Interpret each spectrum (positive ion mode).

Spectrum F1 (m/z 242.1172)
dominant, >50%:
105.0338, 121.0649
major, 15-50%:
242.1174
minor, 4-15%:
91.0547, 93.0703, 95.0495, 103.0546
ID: Ion formula C15H16NO2+; adduct and structure open. Likely class: Phenols. CE 27.5.
Peak formulas, by exact mass: 242.1174 = C15H16NO2+ precursor | 121.0649 = C8H9O+ (C7H7NO lost) | 105.0338 = C7H5O+ (C8H11NO lost) | 103.0546 = C8H7+ (C7H9NO2 lost) | 95.0495 = C6H7O+ (C9H9NO lost) | 93.0703 = C7H9+ (C8H7NO2 lost) | 91.0547 = C7H7+ (C8H9NO2 lost)

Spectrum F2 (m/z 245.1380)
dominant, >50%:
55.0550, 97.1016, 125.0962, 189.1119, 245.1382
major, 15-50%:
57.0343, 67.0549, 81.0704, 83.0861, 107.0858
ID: Ion formula C12H21O5+; adduct and structure open. CE 27.5.
Peak formulas, by exact mass: 245.1382 = C12H21O5+ precursor | 189.1119 = C9H17O4+ (C3H4O lost) | 125.0962 = C8H13O+ (C4H8O4 lost) | 107.0858 = C8H11+ (C4H10O5 lost) | 97.1016 = C7H13+ (C5H8O5 lost) | 83.0861 = C6H11+ (C6H10O5 lost) | 81.0704 = C6H9+ (C6H12O5 lost) | 67.0549 = C5H7+ (C7H14O5 lost) | 57.0343 = C3H5O+ (C9H16O4 lost) | 55.0550 = C4H7+ (C8H14O5 lost)

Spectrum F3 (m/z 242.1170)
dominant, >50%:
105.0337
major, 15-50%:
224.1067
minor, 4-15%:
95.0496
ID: Likely formula C15H15NO2 ([M+H]+, ion C15H16NO2+). CE 27.5.
Peak formulas, by exact mass: 224.1067 = C15H14NO+ (H2O lost) | 105.0337 = C7H5O+ (C8H11NO lost) | 95.0496 = C6H7O+ (C9H9NO lost)
Chance of each structure for C15H15NO2 [M+H]+: Benzamide, N-[(2S)-2-hydroxy-2-phenylethyl]-, O=C(NCC(O)c1ccccc1)c1ccccc1, p=0.35 | none of these, p=0.65

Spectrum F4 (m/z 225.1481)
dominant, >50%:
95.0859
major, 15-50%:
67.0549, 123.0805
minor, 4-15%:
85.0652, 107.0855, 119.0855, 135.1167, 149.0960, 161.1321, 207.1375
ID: Likely formula C13H20O3 ([M+H]+, ion C13H21O3+). CE 27.5.
Peak formulas, by exact mass: 207.1375 = C13H19O2+ (H2O lost) | 161.1321 = C12H17+ (CH2O2 + H2O lost) | 149.0960 = C10H13O+ (C3H8O2 lost) | 135.1167 = C10H15+ (C3H6O3 lost) | 123.0805 = C8H11O+ (C5H10O2 lost) | 119.0855 = C9H11+ (C4H10O3 lost) | 107.0855 = C8H11+ (C5H10O3 lost) | 95.0859 = C7H11+ (C6H10O3 lost) | 85.0652 = C5H9O+ (C8H12O2 lost) | 67.0549 = C5H7+ (C8H14O3 lost)

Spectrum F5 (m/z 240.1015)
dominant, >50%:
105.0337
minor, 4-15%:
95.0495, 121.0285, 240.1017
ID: Ion formula C15H14NO2+; adduct and structure open. CE 27.5.
Peak formulas, by exact mass: 240.1017 = C15H14NO2+ precursor | 121.0285 = C7H5O2+ (C8H9N lost) | 105.0337 = C7H5O+ (C8H9NO lost) | 95.0495 = C6H7O+ (C9H7NO lost)

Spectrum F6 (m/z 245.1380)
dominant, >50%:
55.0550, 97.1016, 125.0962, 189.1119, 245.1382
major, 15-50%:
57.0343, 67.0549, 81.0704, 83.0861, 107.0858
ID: Ion formula C12H21O5+; adduct and structure open. CE 27.5.
Peak formulas, by exact mass: 245.1382 = C12H21O5+ precursor | 189.1119 = C9H17O4+ (C3H4O lost) | 125.0962 = C8H13O+ (C4H8O4 lost) | 107.0858 = C8H11+ (C4H10O5 lost) | 97.1016 = C7H13+ (C5H8O5 lost) | 83.0861 = C6H11+ (C6H10O5 lost) | 81.0704 = C6H9+ (C6H12O5 lost) | 67.0549 = C5H7+ (C7H14O5 lost) | 57.0343 = C3H5O+ (C9H16O4 lost) | 55.0550 = C4H7+ (C8H14O5 lost)

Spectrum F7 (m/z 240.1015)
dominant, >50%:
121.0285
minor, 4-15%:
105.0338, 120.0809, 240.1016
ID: Tentative composition C15H14NO2+. CE 27.5.
Peak formulas, by exact mass: 240.1016 = C15H14NO2+ precursor | 121.0285 = C7H5O2+ (C8H9N lost) | 120.0809 = C8H10N+ (C7H4O2 lost) | 105.0338 = C7H5O+ (C8H9NO lost)

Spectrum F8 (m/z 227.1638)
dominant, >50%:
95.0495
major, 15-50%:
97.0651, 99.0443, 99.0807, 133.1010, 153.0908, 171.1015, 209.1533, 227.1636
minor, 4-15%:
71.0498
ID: Likely formula C13H22O3 ([M+H]+, ion C13H23O3+). CE 27.5.
Peak formulas, by exact mass: 227.1636 = C13H23O3+ precursor | 209.1533 = C13H21O2+ (H2O lost) | 171.1015 = C9H15O3+ (C4H8 lost) | 153.0908 = C9H13O2+ (C4H10O lost) | 133.1010 = C10H13+ (C3H10O3 lost) | 99.0807 = C6H11O+ (C7H12O2 lost) | 99.0443 = C5H7O2+ (C8H16O lost) | 97.0651 = C6H9O+ (C7H14O2 lost) | 95.0495 = C6H7O+ (C7H16O2 lost) | 71.0498 = C4H7O+ (C9H16O2 lost)

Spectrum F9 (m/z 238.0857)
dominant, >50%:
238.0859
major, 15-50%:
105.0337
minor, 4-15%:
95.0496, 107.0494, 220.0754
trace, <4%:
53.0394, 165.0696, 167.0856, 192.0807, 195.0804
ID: Ion formula C15H12NO2+; adduct and structure open. CE 27.5.
Peak formulas, by exact mass: 238.0859 = C15H12NO2+ precursor | 220.0754 = C15H10NO+ (H2O lost) | 195.0804 = C14H11O+ (HNCO lost) | 192.0807 = C14H10N+ (CH2O2 lost) | 167.0856 = C13H11+ (C2HNO2 lost) | 165.0696 = C13H9+ (C2H3NO2 lost) | 107.0494 = C7H7O+ (C8H5NO lost) | 105.0337 = C7H5O+ (C8H7NO lost) | 95.0496 = C6H7O+ (C9H5NO lost) | 53.0394 = C4H5+ (C11H7NO2 lost)

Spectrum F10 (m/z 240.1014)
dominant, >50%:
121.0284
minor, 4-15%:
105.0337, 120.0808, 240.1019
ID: Tentative composition C15H14NO2+. CE 27.5.
Peak formulas, by exact mass: 240.1019 = C15H14NO2+ precursor | 121.0284 = C7H5O2+ (C8H9N lost) | 120.0808 = C8H10N+ (C7H4O2 lost) | 105.0337 = C7H5O+ (C8H9NO lost)

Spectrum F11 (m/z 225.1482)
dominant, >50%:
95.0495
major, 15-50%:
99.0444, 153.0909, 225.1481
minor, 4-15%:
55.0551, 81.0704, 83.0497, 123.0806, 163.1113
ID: Ion formula C13H21O3+; adduct and structure open. CE 27.5.
Peak formulas, by exact mass: 225.1481 = C13H21O3+ precursor | 163.1113 = C11H15O+ (C2H6O2 lost) | 153.0909 = C9H13O2+ (C4H8O lost) | 123.0806 = C8H11O+ (C5H10O2 lost) | 99.0444 = C5H7O2+ (C8H14O lost) | 95.0495 = C6H7O+ (C7H14O2 lost) | 83.0497 = C5H7O+ (C8H14O2 lost) | 81.0704 = C6H9+ (C7H12O3 lost) | 55.0551 = C4H7+ (C9H14O3 lost)

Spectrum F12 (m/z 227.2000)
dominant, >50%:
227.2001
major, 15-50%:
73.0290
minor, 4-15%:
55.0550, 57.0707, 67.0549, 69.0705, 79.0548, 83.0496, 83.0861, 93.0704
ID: Ion formula C14H27O2+; adduct and structure open. Likely class: Fatty Acyls. CE 27.5.
Peak formulas, by exact mass: 227.2001 = C14H27O2+ precursor | 93.0704 = C7H9+ (C7H18O2 lost) | 83.0861 = C6H11+ (C8H16O2 lost) | 83.0496 = C5H7O+ (C9H20O lost) | 79.0548 = C6H7+ (C8H20O2 lost) | 73.0290 = C3H5O2+ (C11H22 lost) | 69.0705 = C5H9+ (C9H18O2 lost) | 67.0549 = C5H7+ (C9H20O2 lost) | 57.0707 = C4H9+ (C10H18O2 lost) | 55.0550 = C4H7+ (C10H20O2 lost)

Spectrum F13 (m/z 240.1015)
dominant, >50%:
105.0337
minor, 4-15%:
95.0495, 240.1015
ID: Ion formula C15H14NO2+; adduct and structure open. CE 27.5.
Peak formulas, by exact mass: 240.1015 = C15H14NO2+ precursor | 105.0337 = C7H5O+ (C8H9NO lost) | 95.0495 = C6H7O+ (C9H7NO lost)

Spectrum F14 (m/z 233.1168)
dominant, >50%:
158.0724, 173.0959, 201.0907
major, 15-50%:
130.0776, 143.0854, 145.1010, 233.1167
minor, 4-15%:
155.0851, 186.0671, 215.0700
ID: Ion formula C14H17O3+; adduct and structure open. CE 27.5.
Peak formulas, by exact mass: 233.1167 = C14H17O3+ precursor | 201.0907 = C13H13O2+ (CH4O lost) | 173.0959 = C12H13O+ (C2H4O2 lost) | 158.0724 = C11H10O+• | 155.0851 = C12H11+ (C2H6O3 lost) | 145.1010 = C11H13+ (C3H4O3 lost) | 143.0854 = C11H11+ (C3H6O3 lost) | 130.0776 = C10H10+•
Chance of each structure for C14H16O3 [M+H]+: 1,3-dimethoxy-6,7-dimethylnaphthalen-2-ol, COc1cc2cc(C)c(C)cc2c(OC)c1O, p=0.08 | 2-methoxy-3,6,7-trimethylnaphthalene-1,4-diol, COc1c(C)c(O)c2cc(C)c(C)cc2c1O, p=0.04 | none of these, p=0.88

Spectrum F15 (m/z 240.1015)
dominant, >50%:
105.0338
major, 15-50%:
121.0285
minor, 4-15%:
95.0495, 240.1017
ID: Ion formula C15H14NO2+; adduct and structure open. CE 27.5.
Peak formulas, by exact mass: 240.1017 = C15H14NO2+ precursor | 121.0285 = C7H5O2+ (C8H9N lost) | 105.0338 = C7H5O+ (C8H9NO lost) | 95.0495 = C6H7O+ (C9H7NO lost)

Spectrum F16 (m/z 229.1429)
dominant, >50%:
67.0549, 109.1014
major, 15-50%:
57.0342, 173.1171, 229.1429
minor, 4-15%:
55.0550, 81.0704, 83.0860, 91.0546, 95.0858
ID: Likely formula C12H20O4 ([M+H]+, ion C12H21O4+). CE 27.5.
Peak formulas, by exact mass: 229.1429 = C12H21O4+ precursor | 173.1171 = C9H17O3+ (C3H4O lost) | 109.1014 = C8H13+ (C4H8O4 lost) | 95.0858 = C7H11+ (C5H10O4 lost) | 91.0546 = C7H7+ (C5H14O4 lost) | 83.0860 = C6H11+ (C6H10O4 lost) | 81.0704 = C6H9+ (C6H12O4 lost) | 67.0549 = C5H7+ (C7H14O4 lost) | 57.0342 = C3H5O+ (C9H16O3 lost) | 55.0550 = C4H7+ (C8H14O4 lost)

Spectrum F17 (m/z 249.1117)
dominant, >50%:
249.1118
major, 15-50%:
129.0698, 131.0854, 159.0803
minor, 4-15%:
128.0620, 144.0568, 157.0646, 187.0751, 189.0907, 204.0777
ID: Ion formula C14H17O4+; adduct and structure open. CE 27.5.
Peak formulas, by exact mass: 249.1118 = C14H17O4+ precursor | 204.0777 = C12H12O3+• | 189.0907 = C12H13O2+ (C2H4O2 lost) | 187.0751 = C12H11O2+ (C2H6O2 lost) | 159.0803 = C11H11O+ (C3H6O3 lost) | 157.0646 = C11H9O+ (C3H8O3 lost) | 144.0568 = C10H8O+• | 131.0854 = C10H11+ (C4H6O4 lost) | 129.0698 = C10H9+ (C4H8O4 lost) | 128.0620 = C10H8+•

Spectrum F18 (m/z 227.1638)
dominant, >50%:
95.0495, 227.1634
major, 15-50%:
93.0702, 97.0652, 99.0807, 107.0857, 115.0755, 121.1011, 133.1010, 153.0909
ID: Likely formula C13H22O3 ([M+H]+, ion C13H23O3+). CE 27.5.
Peak formulas, by exact mass: 227.1634 = C13H23O3+ precursor | 153.0909 = C9H13O2+ (C4H10O lost) | 133.1010 = C10H13+ (C3H10O3 lost) | 121.1011 = C9H13+ (C4H10O3 lost) | 115.0755 = C6H11O2+ (C7H12O lost) | 107.0857 = C8H11+ (C5H12O3 lost) | 99.0807 = C6H11O+ (C7H12O2 lost) | 97.0652 = C6H9O+ (C7H14O2 lost) | 95.0495 = C6H7O+ (C7H16O2 lost) | 93.0702 = C7H9+ (C6H14O3 lost)

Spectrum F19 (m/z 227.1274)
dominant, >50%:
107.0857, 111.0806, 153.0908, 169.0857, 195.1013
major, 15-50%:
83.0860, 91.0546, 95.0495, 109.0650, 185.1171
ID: Likely formula C12H18O4 ([M+H]+, ion C12H19O4+). Likely class: Keto acids and derivatives. CE 27.5.
Peak formulas, by exact mass: 195.1013 = C11H15O3+ (CH4O lost) | 185.1171 = C10H17O3+ (C2H2O lost) | 169.0857 = C9H13O3+ (C3H6O lost) | 153.0908 = C9H13O2+ (C3H6O2 lost) | 111.0806 = C7H11O+ (C5H8O3 lost) | 109.0650 = C7H9O+ (C5H10O3 lost) | 107.0857 = C8H11+ (C4H8O4 lost) | 95.0495 = C6H7O+ (C6H12O3 lost) | 91.0546 = C7H7+ (C5H12O4 lost) | 83.0860 = C6H11+ (C6H8O4 lost)

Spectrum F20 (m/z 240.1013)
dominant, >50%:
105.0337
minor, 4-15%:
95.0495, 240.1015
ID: Ion formula C15H14NO2+; adduct and structure open. CE 27.5.
Peak formulas, by exact mass: 240.1015 = C15H14NO2+ precursor | 105.0337 = C7H5O+ (C8H9NO lost) | 95.0495 = C6H7O+ (C9H7NO lost)

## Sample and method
Organism listed for the study: Houttuynia cordata
Mass spectrometer: Q Exactive
Title: Reference metabolome of Houttuynia cordata, several tissues, redundant spectra removed
